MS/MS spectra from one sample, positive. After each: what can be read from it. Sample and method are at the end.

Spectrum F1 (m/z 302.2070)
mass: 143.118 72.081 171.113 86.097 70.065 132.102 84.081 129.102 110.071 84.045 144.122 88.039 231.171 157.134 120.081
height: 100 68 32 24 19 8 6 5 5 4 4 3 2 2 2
ion: [C7H15N2O+] [C4H10N+] - [C5H12N+] [C4H8N+] [C6H14NO2+] [C5H10N+] - - - - - - - [C8H10N+]
ID: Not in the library, but it fragments like H-Leu-Ile-OH (CCC(C)C(NC(=O)C(N)CC(C)C)C(=O)O) offset by +57.0215 = +C2H3NO. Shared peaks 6, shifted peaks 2. That gives C14H27N3O4 ([M+H]+). Treat the relationship as a lead only. It comes off at 2.1 min.

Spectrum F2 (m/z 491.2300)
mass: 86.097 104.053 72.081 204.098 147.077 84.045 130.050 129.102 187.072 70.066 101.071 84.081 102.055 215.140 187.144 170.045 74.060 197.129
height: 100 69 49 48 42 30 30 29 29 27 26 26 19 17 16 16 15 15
ion: [C5H12N+] [C4H10NS+] [C4H10N+] [C7H14N3O4+] [C5H11N2O3+] [C4H6NO+] [C5H8NO3+] - - [C4H8N+] [C4H9N2O+] [C5H10N+] [C4H8NO2+] [C10H19N2O3+] [C9H19N2O2+] - [C3H8NO+] [C10H17N2O2+]
ID: Likely formula C19H34N6O7S ([M+H]+, ion C19H35N6O7S+). Likely class: Polypeptides. Confidence 0.90. It comes off at 0.6 min.
Possible structures for C19H34N6O7S [M+H]+ (probability): 0.12 CSCCC(NC(=O)CNC(=O)C(N)C(C)C)C(=O)NCC(=O)NC(CCC(N)=O)C(=O)O | 0.07 CSCCC(NC(=O)C(NC(=O)CN)C(C)C)C(=O)NCC(=O)NC(CCC(N)=O)C(=O)O (in silico) | 0.81 not listed

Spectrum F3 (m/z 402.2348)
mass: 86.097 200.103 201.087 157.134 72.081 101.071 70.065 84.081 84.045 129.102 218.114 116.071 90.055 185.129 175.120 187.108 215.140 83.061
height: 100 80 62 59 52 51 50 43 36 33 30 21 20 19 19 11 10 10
ion: [C5H12N+] [C8H14N3O3+] [C8H13N2O4+] [C8H17N2O+] [C4H10N+] [C4H9N2O+] [C4H8N+] [C5H10N+] [C4H6NO+] - [C8H16N3O4+] [C5H10NO2+] [C3H8NO2+] [C9H17N2O2+] [C6H15N4O2+] [C8H15N2O3+] [C10H19N2O3+] [C4H7N2+]
ID: Likely formula C17H31N5O6 ([M+H]+, ion C17H32N5O6+). Likely class: Polypeptides. Confidence 0.99. It comes off at 0.6 min.

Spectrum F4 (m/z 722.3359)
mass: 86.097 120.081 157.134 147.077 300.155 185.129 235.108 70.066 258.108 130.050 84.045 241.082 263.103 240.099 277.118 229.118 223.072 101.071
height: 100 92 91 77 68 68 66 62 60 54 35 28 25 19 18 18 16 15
ion: [C5H12N+] [C8H10N+] [C8H17N2O+] [C5H11N2O3+] [C13H22N3O5+] [C9H17N2O2+] [C12H15N2O3+] [C4H8N+] [C10H16N3O5+] [C5H8NO3+] [C4H6NO+] [C10H13N2O5+] - - [C14H17N2O4+] [C10H17N2O4+] [C10H11N2O4+] [C4H9N2O+]
ID: Likely formula C32H47N7O12 ([M+H]+, ion C32H48N7O12+). Confidence 0.96. It comes off at 2.8 min.
Possible structures for C32H47N7O12 [M+H]+ (probability): 0.10 CC(C)CC(NC(=O)C(C)N)C(=O)NC(CC(=O)O)C(=O)NC(Cc1ccccc1)C(=O)NC(CCC(=O)O)C(=O)NC(CCC(N)=O)C(=O)O (in silico) | 0.90 not listed

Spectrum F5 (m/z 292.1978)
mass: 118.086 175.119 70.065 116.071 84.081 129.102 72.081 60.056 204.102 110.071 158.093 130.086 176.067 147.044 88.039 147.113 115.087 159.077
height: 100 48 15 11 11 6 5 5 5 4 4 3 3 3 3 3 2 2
ion: [C5H12NO2+] [C6H15N4O2+] [C4H8N+] [C5H10NO2+] [C5H10N+] - [C4H10N+] - - [C5H8N3+] - - - - - - - -
ID: Composition C11H26N5O4+; not identified further. Another ion of the same compound would help confirm this. Confidence 0.91. It comes off at 0.3 min.

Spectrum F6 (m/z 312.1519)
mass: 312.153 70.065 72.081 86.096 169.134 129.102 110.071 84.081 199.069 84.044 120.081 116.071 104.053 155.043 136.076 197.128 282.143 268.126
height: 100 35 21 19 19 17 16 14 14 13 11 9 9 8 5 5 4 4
ion: [C9H22N5O7+ precursor] [C4H8N+] [C4H10N+] [C5H12N+] - - [C5H8N3+] [C5H10N+] - [C4H6NO+] - [C5H10NO2+] - - - [C8H15N5O+•] - -
ID: Composition C9H22N5O7+; not identified further. Possibly formed in the source. Confidence 0.92. It comes off at 0.9 min.

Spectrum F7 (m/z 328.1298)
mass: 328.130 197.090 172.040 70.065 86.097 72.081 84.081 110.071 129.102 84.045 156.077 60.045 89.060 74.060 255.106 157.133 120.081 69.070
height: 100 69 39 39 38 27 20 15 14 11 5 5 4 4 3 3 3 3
ion: [C12H23N3NaO4S+ precursor] [C7H14N2NaO3+] - [C4H8N+] [C5H12N+] [C4H10N+] [C5H10N+] [C5H8N3+] - [C4H6NO+] [C6H10N3O2+] [C2H6NO+] [C4H9O2+] [C3H8NO+] - - [C8H10N+] [C5H9+]
ID: Likely formula C12H23N3O4S ([M+Na]+, ion C12H23N3NaO4S+). Confidence 0.95. It comes off at 0.8 min.

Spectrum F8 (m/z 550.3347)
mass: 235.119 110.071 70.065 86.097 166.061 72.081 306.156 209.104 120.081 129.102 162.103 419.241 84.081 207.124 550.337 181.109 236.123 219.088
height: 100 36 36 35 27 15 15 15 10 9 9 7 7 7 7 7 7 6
ion: [C11H15N4O2+] [C5H8N3+] [C4H8N+] [C5H12N+] [C7H8N3O2+] [C4H10N+] [C14H20N5O3+] [C9H13N4O2+] [C8H10N+] - [C9H12N3+] [C20H31N6O4+] [C5H10N+] [C10H15N4O+] [C26H44N7O6+ precursor] [C8H13N4O+] - [C10H11N4O2+]
ID: Likely formula C26H43N7O6 ([M+H]+, ion C26H44N7O6+). Likely class: Polypeptides. Confidence 0.96. It comes off at 3.1 min.

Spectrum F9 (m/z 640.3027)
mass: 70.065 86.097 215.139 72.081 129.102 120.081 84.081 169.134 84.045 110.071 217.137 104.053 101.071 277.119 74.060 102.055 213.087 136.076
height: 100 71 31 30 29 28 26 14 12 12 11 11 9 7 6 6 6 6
ion: [C4H8N+] [C5H12N+] [C10H19N2O3+] [C4H10N+] - [C8H10N+] [C5H10N+] [C9H17N2O+] [C4H6NO+] [C5H8N3+] [C10H21N2OS+] [C4H10NS+] [C4H9N2O+] [C14H17N2O4+] [C3H8NO+] [C4H8NO2+] [C9H13N2O4+] [C8H10NO+]
ID: Composition C29H46N5O9S+; not identified further. Confidence 0.94. It comes off at 3.0 min.

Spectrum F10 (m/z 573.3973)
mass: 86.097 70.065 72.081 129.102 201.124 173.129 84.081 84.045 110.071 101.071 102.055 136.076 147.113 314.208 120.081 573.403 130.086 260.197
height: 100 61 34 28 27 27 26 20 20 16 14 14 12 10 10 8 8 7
ion: [C5H12N+] [C4H8N+] [C4H10N+] - [C9H17N2O3+] [C8H17N2O2+] [C5H10N+] [C4H6NO+] [C5H8N3+] [C4H9N2O+] [C4H8NO2+] [C8H10NO+] [C6H15N2O2+] [C15H28N3O4+] [C8H10N+] [C27H53N6O7+ precursor] [C6H12NO2+] [C12H26N3O3+]
ID: Likely formula C27H52N6O7 ([M+H]+, ion C27H53N6O7+). Likely class: Carboxylic acids and derivatives. Confidence 0.95. It comes off at 2.7 min.

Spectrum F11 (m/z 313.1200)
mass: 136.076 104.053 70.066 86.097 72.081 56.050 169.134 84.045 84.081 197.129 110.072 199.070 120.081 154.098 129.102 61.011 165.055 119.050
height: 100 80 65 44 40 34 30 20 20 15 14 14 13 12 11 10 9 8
ion: [C8H10NO+] [C4H10NS+] [C4H8N+] [C5H12N+] [C4H10N+] [C3H6N+] [C9H17N2O+] [C4H6NO+] [C5H10N+] [C10H17N2O2+] - - [C8H10N+] - - [C2H5S+] [C9H9O3+] [C8H7O+]
ID: Likely formula C14H20N2O4S ([M+H]+, ion C14H21N2O4S+). Likely class: Carboxylic acids and derivatives. Confidence 0.90. It comes off at 0.7 min.
Possible structures for C14H20N2O4S [M+H]+ (probability): 0.49 Methionyl-tyrosine, CSCCC(N)C(=O)NC(Cc1ccc(O)cc1)C(=O)O | 0.04 Tyr-Met, CSCCC(NC(=O)C(N)Cc1ccc(O)cc1)C(=O)O | 0.47 not listed

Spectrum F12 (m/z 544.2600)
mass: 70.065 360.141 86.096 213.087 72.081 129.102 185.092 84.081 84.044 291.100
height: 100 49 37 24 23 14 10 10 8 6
ion: [C4H8N+] [C14H22N3O8+] [C5H12N+] [C9H13N2O4+] [C4H10N+] - [C8H13N2O3+] [C5H10N+] [C4H6NO+] -
ID: Likely formula C23H37N5O10 ([M+H]+, ion C23H38N5O10+). Likely class: Polypeptides. Confidence 0.99. It comes off at 1.7 min.

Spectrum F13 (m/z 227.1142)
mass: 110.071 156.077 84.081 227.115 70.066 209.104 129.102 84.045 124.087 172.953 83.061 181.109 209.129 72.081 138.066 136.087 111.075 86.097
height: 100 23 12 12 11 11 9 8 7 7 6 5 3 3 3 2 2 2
ion: [C5H8N3+] [C6H10N3O2+] [C5H10N+] [C9H15N4O3+ precursor] [C4H8N+] [C9H13N4O2+] - [C4H6NO+] - - [C4H7N2+] [C8H13N4O+] - [C4H10N+] [C6H8N3O+] [C7H10N3+] - [C5H12N+]
ID: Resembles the [M+H]+ spectrum of Histidinyl-Leucine (CC(C)CC(NC(=O)C(N)Cc1c[nH]cn1)C(=O)O, m/z 269.1608); the precursor differs by -C3H6. 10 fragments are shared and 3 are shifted. That gives C9H14N4O3 ([M+H]+). The formula is firmer than the structure. It comes off at 0.3 min.

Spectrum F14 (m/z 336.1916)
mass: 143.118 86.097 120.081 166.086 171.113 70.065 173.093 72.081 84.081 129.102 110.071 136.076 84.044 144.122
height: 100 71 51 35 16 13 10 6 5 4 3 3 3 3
ion: [C7H15N2O+] [C5H12N+] [C8H10N+] [C9H12NO2+] - [C4H8N+] [C7H13N2O3+] [C4H10N+] [C5H10N+] - [C5H8N3+] [C8H10NO+] [C4H6NO+] -
ID: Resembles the [M+H]+ spectrum of H-Leu-Phe-OH (CC(C)CC(N)C(=O)NC(Cc1ccccc1)C(=O)O, m/z 279.1703); the precursor differs by +C2H3NO. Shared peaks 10, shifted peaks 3. That gives C17H25N3O4 ([M+H]+). Treat the relationship as a lead only. It comes off at 3.0 min.

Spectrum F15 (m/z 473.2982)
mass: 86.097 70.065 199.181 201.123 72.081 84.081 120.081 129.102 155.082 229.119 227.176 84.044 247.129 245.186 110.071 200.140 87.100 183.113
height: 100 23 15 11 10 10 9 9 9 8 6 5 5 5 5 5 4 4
ion: [C5H12N+] [C4H8N+] [C11H23N2O+] [C9H17N2O3+] [C4H10N+] [C5H10N+] [C8H10N+] - [C7H11N2O2+] [C10H17N2O4+] [C12H23N2O2+] [C4H6NO+] [C10H19N2O5+] [C12H25N2O3+] [C5H8N3+] [C9H18N3O2+] - [C9H15N2O2+]
ID: Composition C22H41N4O7+; not identified further. Confidence 0.99. It comes off at 3.2 min.

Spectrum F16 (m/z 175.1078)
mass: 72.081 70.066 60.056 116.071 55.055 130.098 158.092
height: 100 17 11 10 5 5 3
ion: [C4H10N+] [C4H8N+] - [C5H10NO2+] [C4H7+] - -
ID: Likely formula C7H14N2O3 ([M+H]+, ion C7H15N2O3+). Likely class: Carboxylic acids and derivatives. Confidence 0.98. It comes off at 1.2 min.
Possible structures for C7H14N2O3 [M+H]+ (probability): 0.27 val-gly, CC(C)C(N)C(=O)NCC(=O)O | 0.14 Gly-Val, CC(C)C(NC(=O)CN)C(=O)O | 0.59 not listed

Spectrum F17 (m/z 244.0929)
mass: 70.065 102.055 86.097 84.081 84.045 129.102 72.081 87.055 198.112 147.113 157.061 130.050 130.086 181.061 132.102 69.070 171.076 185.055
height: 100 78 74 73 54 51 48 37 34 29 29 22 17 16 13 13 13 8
ion: [C4H8N+] [C4H8NO2+] [C5H12N+] [C5H10N+] [C4H6NO+] - [C4H10N+] [C3H7N2O+] - - [C6H9N2O3+] [C5H8NO3+] [C6H12NO2+] [C8H9N2O3+] [C6H14NO2+] [C5H9+] [C7H11N2O3+] [C7H9N2O4+]
ID: Composition C9H14N3O5+; not identified further. Likely class: Carboxylic acids and derivatives. Confidence 0.98. It comes off at 0.8 min.

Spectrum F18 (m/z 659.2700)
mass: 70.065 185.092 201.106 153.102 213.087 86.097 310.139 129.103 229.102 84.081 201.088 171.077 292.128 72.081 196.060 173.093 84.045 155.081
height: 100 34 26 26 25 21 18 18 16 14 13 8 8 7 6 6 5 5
ion: [C4H8N+] [C8H13N2O3+] [C9H17N2OS+] [C8H13N2O+] [C9H13N2O4+] [C5H12N+] [C14H20N3O5+] - [C18H13+] [C5H10N+] - [C7H11N2O3+] - [C4H10N+] [C9H10NO4+] [C7H13N2O3+] [C4H6NO+] [C7H11N2O2+]
ID: Likely formula C27H42N6O11S ([M+H]+, ion C27H43N6O11S+). Likely class: Polypeptides. Confidence 0.91. It comes off at 2.1 min.
Possible structures for C27H42N6O11S [M+H]+ (probability): 0.05 CSCCC(NC(=O)C1CCCN1C(=O)C(CC(=O)O)NC(=O)C1CCCN1)C(=O)NC(CCC(=O)O)C(=O)NC(C)C(=O)O (in silico) | 0.05 CSCCC(NC(=O)C1CCCN1C(=O)C1CCCN1C(=O)C(N)CC(=O)O)C(=O)NC(CCC(=O)O)C(=O)NC(C)C(=O)O (in silico) | 0.90 not listed

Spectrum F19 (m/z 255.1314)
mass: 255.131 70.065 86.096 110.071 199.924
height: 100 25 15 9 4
ion: [C10H20N2NaO4+ precursor] [C4H8N+] [C5H12N+] - -
ID: Likely formula C10H20N2O4 ([M+Na]+, ion C10H20N2NaO4+). Likely class: Carboxylic acids and derivatives. Another ion of the same compound would help confirm this. Confidence 0.93. It comes off at 1.7 min.

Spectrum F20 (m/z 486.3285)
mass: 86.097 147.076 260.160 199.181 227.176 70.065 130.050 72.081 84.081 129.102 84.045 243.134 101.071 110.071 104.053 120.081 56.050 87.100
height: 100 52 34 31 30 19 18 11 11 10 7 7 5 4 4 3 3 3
ion: [C5H12N+] [C5H11N2O3+] [C11H22N3O4+] [C11H23N2O+] [C12H23N2O2+] [C4H8N+] [C5H8NO3+] [C4H10N+] [C5H10N+] - [C4H6NO+] [C11H19N2O4+] [C4H9N2O+] - - - - -
ID: Likely formula C23H43N5O6 ([M+H]+, ion C23H44N5O6+). Confidence 0.97. It comes off at 2.9 min.

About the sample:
Species: Mus musculus
Mass spectrometer: Q Exactive
Study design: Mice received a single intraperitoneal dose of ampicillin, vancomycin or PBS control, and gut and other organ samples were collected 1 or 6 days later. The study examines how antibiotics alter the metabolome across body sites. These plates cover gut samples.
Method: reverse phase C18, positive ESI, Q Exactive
Extract: methanol-water (1:1)
Title: ABX 3D Mouse Plates 1-16
